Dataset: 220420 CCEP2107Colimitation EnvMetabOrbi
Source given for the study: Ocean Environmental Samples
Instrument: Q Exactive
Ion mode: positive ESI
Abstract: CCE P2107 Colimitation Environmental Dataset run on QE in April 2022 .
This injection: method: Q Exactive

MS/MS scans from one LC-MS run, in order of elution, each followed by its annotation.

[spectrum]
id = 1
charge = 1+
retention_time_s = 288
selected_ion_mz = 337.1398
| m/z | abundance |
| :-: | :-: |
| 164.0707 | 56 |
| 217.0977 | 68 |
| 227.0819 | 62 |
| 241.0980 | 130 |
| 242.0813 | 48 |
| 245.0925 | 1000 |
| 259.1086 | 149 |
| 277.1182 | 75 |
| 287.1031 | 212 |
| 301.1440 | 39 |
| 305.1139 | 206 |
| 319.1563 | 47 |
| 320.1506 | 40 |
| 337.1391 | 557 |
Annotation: The ion is C16H21N2O6+. (p = 0.94).
Annotated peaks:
164.0707 C9H10NO2+
217.0977 C12H13N2O2+
227.0819 C13H11N2O2+
241.0980 C14H13N2O2+
242.0813 C14H12NO3+
245.0925 C13H13N2O3+
259.1086 C14H15N2O3+
277.1182 C14H17N2O4+
287.1031 C15H15N2O4+
305.1139 C15H17N2O5+
337.1391 C16H21N2O6+ (precursor)

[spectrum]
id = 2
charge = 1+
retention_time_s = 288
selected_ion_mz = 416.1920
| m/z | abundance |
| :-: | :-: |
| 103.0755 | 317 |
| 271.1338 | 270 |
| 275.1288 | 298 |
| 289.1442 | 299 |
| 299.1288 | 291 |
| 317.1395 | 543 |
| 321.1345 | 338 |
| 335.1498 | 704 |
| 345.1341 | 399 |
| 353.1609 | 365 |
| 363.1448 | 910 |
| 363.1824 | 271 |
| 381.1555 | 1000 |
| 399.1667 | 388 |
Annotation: C19H30NO9+; most likely C19H26O9 as [M+NH4]+. No structure assigned. (p = 0.91).
Annotated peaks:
103.0755 C5H11O2+
271.1338 C17H19O3+
275.1288 C16H19O4+
289.1442 C17H21O4+
299.1288 C18H19O4+
317.1395 C18H21O5+
321.1345 C17H21O6+
335.1498 C18H23O6+
345.1341 C19H21O6+
353.1609 C18H25O7+
363.1448 C19H23O7+
381.1555 C19H25O8+

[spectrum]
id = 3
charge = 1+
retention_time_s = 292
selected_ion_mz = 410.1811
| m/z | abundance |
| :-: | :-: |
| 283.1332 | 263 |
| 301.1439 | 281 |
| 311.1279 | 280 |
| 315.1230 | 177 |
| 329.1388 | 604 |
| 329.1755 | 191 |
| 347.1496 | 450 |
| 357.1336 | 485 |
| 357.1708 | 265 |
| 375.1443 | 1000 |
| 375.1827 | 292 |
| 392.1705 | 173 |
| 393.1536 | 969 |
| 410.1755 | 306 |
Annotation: C20H28NO8+; most likely C20H24O8 as [M+NH4]+. No structure assigned. (p = 0.93).
Annotated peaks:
283.1332 C18H19O3+
301.1439 C18H21O4+
311.1279 C19H19O4+
315.1230 C18H19O5+
329.1388 C19H21O5+
347.1496 C19H23O6+
357.1336 C20H21O6+
375.1443 C20H23O7+
392.1705 C20H26NO7+

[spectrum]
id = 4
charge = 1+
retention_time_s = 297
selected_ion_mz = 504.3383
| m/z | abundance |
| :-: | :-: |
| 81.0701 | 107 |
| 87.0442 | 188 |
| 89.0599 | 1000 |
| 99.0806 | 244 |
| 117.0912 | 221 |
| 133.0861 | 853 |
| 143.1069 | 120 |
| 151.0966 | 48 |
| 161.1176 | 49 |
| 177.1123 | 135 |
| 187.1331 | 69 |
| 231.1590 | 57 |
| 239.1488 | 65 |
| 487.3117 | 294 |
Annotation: C22H50NO11+; most likely C22H46O11 as [M+NH4]+. No structure assigned. Class: Organooxygen compounds. (p = 0.98).
Annotated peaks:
81.0701 C6H9+
87.0442 C4H7O2+
89.0599 C4H9O2+
99.0806 C6H11O+
117.0912 C6H13O2+
133.0861 C6H13O3+
143.1069 C8H15O2+
151.0966 C6H15O4+
161.1176 C8H17O3+
177.1123 C8H17O4+
187.1331 C10H19O3+
231.1590 C12H23O4+
239.1488 C10H23O6+
487.3117 C22H47O11+

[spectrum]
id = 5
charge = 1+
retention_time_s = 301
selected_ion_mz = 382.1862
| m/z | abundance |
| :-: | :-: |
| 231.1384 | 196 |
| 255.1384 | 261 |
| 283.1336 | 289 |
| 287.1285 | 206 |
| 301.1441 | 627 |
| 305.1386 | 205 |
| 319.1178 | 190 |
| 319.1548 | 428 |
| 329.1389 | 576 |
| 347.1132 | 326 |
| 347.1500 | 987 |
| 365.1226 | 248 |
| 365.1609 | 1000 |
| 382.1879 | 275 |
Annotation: C19H28NO7+; most likely C19H24O7 as [M+NH4]+. No structure assigned. (p = 0.97).
Annotated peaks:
231.1384 C15H19O2+
255.1384 C17H19O2+
283.1336 C18H19O3+
287.1285 C17H19O4+
301.1441 C18H21O4+
305.1386 C17H21O5+
319.1178 C17H19O6+
319.1548 C18H23O5+
329.1389 C19H21O5+
347.1500 C19H23O6+
365.1609 C19H25O7+
382.1879 C19H28NO7+ (precursor)

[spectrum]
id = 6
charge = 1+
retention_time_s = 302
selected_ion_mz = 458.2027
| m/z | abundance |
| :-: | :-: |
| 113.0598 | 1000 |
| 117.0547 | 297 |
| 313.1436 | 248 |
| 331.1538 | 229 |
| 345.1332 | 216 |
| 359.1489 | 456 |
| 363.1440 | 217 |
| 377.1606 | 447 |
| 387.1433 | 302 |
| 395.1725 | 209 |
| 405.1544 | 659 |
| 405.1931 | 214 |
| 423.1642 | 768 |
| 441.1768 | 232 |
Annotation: C21H32NO10+; most likely C21H28O10 as [M+NH4]+. No structure assigned. (p = 0.96).
Annotated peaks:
113.0598 C6H9O2+
117.0547 C5H9O3+
313.1436 C19H21O4+
331.1538 C19H23O5+
345.1332 C19H21O6+
359.1489 C20H23O6+
363.1440 C19H23O7+
377.1606 C20H25O7+
387.1433 C21H23O7+
405.1544 C21H25O8+
423.1642 C21H27O9+
441.1768 C21H29O10+

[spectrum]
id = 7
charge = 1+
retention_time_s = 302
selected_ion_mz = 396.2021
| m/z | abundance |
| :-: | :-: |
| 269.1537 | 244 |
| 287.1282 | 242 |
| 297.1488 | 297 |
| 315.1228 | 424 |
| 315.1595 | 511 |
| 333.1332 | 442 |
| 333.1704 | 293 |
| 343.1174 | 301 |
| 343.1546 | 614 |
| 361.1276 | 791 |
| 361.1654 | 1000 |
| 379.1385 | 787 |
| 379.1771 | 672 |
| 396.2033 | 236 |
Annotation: C20H30NO7+; most likely C20H26O7 as [M+NH4]+. No structure assigned. (p = 0.99).
Annotated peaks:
269.1537 C18H21O2+
287.1282 C17H19O4+
297.1488 C19H21O3+
315.1228 C18H19O5+
315.1595 C19H23O4+
333.1332 C18H21O6+
333.1704 C19H25O5+
343.1546 C20H23O5+
361.1654 C20H25O6+
396.2033 C20H30NO7+ (precursor)

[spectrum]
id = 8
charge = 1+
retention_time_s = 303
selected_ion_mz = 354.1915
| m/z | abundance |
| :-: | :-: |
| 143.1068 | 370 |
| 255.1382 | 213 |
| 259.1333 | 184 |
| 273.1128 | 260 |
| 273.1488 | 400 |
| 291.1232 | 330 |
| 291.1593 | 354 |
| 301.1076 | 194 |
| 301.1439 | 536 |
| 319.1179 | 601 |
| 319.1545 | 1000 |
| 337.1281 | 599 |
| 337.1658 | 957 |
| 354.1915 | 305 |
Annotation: C18H28NO6+; most likely C18H24O6 as [M+NH4]+. No structure assigned. (p = 0.98).
Annotated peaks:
143.1068 C8H15O2+
255.1382 C17H19O2+
259.1333 C16H19O3+
273.1128 C16H17O4+
273.1488 C17H21O3+
291.1232 C16H19O5+
291.1593 C17H23O4+
301.1439 C18H21O4+
319.1545 C18H23O5+
337.1658 C18H25O6+
354.1915 C18H28NO6+ (precursor)

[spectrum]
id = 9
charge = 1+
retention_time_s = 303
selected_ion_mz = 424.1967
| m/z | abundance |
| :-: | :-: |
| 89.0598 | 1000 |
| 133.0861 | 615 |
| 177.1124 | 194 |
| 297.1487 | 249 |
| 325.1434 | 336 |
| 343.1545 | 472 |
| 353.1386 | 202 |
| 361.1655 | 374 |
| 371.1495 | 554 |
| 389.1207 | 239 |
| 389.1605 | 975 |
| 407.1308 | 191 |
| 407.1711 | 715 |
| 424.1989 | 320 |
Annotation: C21H30NO8+; most likely C21H26O8 as [M+NH4]+. No structure assigned. (p = 0.94).
Annotated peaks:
89.0598 C4H9O2+
133.0861 C6H13O3+
177.1124 C8H17O4+
297.1487 C19H21O3+
325.1434 C20H21O4+
343.1545 C20H23O5+
353.1386 C21H21O5+
361.1655 C20H25O6+
371.1495 C21H23O6+
389.1605 C21H25O7+
407.1711 C21H27O8+
424.1989 C21H30NO8+ (precursor)

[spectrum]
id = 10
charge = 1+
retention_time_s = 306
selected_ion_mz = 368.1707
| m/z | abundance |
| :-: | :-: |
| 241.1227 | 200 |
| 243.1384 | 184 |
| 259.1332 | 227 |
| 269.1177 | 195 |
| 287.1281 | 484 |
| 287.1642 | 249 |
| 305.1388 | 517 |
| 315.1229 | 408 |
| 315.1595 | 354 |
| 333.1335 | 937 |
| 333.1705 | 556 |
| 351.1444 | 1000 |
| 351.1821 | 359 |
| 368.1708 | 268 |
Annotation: C18H26NO7+; most likely C18H22O7 as [M+NH4]+. No structure assigned. (p = 0.98).
Annotated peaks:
241.1227 C16H17O2+
243.1384 C16H19O2+
259.1332 C16H19O3+
269.1177 C17H17O3+
287.1281 C17H19O4+
305.1388 C17H21O5+
315.1229 C18H19O5+
333.1335 C18H21O6+
351.1444 C18H23O7+
368.1708 C18H26NO7+ (precursor)

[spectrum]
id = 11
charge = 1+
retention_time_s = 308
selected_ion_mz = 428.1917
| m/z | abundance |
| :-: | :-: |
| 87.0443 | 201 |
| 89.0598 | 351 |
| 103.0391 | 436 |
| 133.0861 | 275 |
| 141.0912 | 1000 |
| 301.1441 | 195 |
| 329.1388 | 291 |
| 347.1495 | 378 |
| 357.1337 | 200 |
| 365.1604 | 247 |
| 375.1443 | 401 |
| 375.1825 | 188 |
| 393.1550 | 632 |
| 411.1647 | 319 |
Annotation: C20H30NO9+; most likely C20H26O9 as [M+NH4]+. No structure assigned. (p = 0.98).
Annotated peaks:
87.0443 C4H7O2+
89.0598 C4H9O2+
103.0391 C4H7O3+
133.0861 C6H13O3+
141.0912 C8H13O2+
301.1441 C18H21O4+
329.1388 C19H21O5+
347.1495 C19H23O6+
357.1337 C20H21O6+
365.1604 C19H25O7+
375.1443 C20H23O7+
393.1550 C20H25O8+
411.1647 C20H27O9+

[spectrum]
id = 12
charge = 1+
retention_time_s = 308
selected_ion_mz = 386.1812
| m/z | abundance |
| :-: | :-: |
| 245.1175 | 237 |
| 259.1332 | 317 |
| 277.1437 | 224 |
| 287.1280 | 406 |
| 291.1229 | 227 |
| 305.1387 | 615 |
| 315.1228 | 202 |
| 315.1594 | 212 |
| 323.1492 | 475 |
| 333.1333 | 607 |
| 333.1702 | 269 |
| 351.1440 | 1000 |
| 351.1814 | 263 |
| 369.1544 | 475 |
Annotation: C18H28NO8+; most likely C18H24O8 as [M+NH4]+. No structure assigned. (p = 0.99).
Annotated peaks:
245.1175 C15H17O3+
259.1332 C16H19O3+
277.1437 C16H21O4+
287.1280 C17H19O4+
291.1229 C16H19O5+
305.1387 C17H21O5+
315.1228 C18H19O5+
323.1492 C17H23O6+
333.1333 C18H21O6+
351.1440 C18H23O7+
369.1544 C18H25O8+

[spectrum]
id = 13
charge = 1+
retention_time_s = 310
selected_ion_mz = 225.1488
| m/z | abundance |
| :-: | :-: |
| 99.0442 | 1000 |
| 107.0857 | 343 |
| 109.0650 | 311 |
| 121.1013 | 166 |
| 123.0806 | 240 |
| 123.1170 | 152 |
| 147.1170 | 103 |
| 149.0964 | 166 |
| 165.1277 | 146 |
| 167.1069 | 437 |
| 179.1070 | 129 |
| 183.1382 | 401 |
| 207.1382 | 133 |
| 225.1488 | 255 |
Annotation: The ion is C13H21O3+. (p = 1.00).
Annotated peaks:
99.0442 C5H7O2+
107.0857 C8H11+
109.0650 C7H9O+
121.1013 C9H13+
123.0806 C8H11O+
123.1170 C9H15+
147.1170 C11H15+
149.0964 C10H13O+
165.1277 C11H17O+
167.1069 C10H15O2+
179.1070 C11H15O2+
183.1382 C11H19O2+
207.1382 C13H19O2+
225.1488 C13H21O3+ (precursor)

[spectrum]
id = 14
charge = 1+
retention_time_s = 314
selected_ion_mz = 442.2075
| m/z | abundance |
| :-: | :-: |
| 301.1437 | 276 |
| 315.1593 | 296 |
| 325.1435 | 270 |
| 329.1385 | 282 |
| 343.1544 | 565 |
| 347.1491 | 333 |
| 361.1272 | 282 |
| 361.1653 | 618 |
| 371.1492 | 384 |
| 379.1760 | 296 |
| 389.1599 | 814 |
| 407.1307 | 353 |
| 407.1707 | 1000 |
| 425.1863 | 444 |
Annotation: C21H32NO9+; most likely C21H28O9 as [M+NH4]+. No structure assigned. (p = 0.98).
Annotated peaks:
301.1437 C18H21O4+
315.1593 C19H23O4+
325.1435 C20H21O4+
329.1385 C19H21O5+
343.1544 C20H23O5+
347.1491 C19H23O6+
361.1653 C20H25O6+
371.1492 C21H23O6+
379.1760 C20H27O7+
389.1599 C21H25O7+
407.1707 C21H27O8+

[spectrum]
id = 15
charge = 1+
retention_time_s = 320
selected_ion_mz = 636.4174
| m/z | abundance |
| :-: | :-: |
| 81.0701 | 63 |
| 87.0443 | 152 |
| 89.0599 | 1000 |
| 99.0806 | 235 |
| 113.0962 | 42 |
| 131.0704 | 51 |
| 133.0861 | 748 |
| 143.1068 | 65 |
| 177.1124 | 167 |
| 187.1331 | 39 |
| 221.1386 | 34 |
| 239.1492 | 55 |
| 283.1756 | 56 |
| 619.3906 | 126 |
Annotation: C28H62NO14+; most likely C28H58O14 as [M+NH4]+. No structure assigned. (p = 0.99).
Annotated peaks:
81.0701 C6H9+
87.0443 C4H7O2+
89.0599 C4H9O2+
99.0806 C6H11O+
113.0962 C7H13O+
131.0704 C6H11O3+
133.0861 C6H13O3+
143.1068 C8H15O2+
177.1124 C8H17O4+
239.1492 C10H23O6+
283.1756 C12H27O7+
619.3906 C28H59O14+

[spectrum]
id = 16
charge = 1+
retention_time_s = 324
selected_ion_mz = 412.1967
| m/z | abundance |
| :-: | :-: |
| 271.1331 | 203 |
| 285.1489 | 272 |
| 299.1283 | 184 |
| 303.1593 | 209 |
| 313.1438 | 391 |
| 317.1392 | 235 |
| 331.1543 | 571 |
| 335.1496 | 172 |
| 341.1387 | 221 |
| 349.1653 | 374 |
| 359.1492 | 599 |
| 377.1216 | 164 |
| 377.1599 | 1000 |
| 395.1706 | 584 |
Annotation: C20H30NO8+; most likely C20H26O8 as [M+NH4]+. No structure assigned. (p = 0.99).
Annotated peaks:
271.1331 C17H19O3+
285.1489 C18H21O3+
299.1283 C18H19O4+
303.1593 C18H23O4+
313.1438 C19H21O4+
317.1392 C18H21O5+
331.1543 C19H23O5+
335.1496 C18H23O6+
341.1387 C20H21O5+
349.1653 C19H25O6+
359.1492 C20H23O6+
377.1599 C20H25O7+
395.1706 C20H27O8+

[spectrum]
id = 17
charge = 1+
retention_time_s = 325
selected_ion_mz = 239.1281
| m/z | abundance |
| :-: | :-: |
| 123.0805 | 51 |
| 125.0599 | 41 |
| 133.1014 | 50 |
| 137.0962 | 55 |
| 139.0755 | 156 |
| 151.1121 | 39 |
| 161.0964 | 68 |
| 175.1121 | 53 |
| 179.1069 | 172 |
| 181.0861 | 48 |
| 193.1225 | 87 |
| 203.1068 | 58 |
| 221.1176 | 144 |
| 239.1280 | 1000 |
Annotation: C13H19O4+; most likely C13H18O4 as [M+H]+. No structure assigned. (p = 0.94).
Annotated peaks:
123.0805 C8H11O+
125.0599 C7H9O2+
133.1014 C10H13+
137.0962 C9H13O+
139.0755 C8H11O2+
151.1121 C10H15O+
161.0964 C11H13O+
175.1121 C12H15O+
179.1069 C11H15O2+
181.0861 C10H13O3+
193.1225 C12H17O2+
203.1068 C13H15O2+
221.1176 C13H17O3+
239.1280 C13H19O4+ (precursor)

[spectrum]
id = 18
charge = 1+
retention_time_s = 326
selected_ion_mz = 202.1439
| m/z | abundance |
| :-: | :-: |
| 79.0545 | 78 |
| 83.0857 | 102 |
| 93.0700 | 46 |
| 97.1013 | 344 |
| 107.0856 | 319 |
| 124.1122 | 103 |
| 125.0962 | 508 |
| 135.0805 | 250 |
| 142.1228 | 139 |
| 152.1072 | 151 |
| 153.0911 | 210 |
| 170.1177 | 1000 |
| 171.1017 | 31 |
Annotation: The ion is C10H20NO3+. (p = 1.00).
Annotated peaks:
79.0545 C6H7+
83.0857 C6H11+
93.0700 C7H9+
97.1013 C7H13+
107.0856 C8H11+
124.1122 C8H14N+
125.0962 C8H13O+
135.0805 C9H11O+
142.1228 C8H16NO+
152.1072 C9H14NO+
153.0911 C9H13O2+
170.1177 C9H16NO2+

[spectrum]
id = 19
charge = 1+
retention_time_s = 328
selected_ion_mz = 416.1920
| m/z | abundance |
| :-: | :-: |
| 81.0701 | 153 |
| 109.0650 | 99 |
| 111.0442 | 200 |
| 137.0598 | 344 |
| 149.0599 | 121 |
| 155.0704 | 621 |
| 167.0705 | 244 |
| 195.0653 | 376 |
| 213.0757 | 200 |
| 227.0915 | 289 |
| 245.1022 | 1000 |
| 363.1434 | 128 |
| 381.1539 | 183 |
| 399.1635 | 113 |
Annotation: C19H30NO9+; most likely C19H26O9 as [M+NH4]+. No structure assigned. (p = 0.99).
Annotated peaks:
81.0701 C6H9+
109.0650 C7H9O+
111.0442 C6H7O2+
137.0598 C8H9O2+
149.0599 C9H9O2+
155.0704 C8H11O3+
167.0705 C9H11O3+
195.0653 C10H11O4+
213.0757 C10H13O5+
227.0915 C11H15O5+
245.1022 C11H17O6+
363.1434 C19H23O7+
381.1539 C19H25O8+

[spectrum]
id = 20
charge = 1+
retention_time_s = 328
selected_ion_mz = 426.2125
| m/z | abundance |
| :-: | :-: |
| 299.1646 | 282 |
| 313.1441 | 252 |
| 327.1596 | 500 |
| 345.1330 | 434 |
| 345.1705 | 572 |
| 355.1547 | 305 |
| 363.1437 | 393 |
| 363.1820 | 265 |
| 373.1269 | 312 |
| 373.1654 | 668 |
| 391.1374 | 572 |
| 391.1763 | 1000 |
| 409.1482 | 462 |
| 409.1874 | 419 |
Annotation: C21H32NO8+; most likely C21H28O8 as [M+NH4]+. No structure assigned. (p = 0.97).
Annotated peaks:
299.1646 C19H23O3+
313.1441 C19H21O4+
327.1596 C20H23O4+
345.1330 C19H21O6+
345.1705 C20H25O5+
355.1547 C21H23O5+
363.1437 C19H23O7+
373.1654 C21H25O6+
391.1763 C21H27O7+
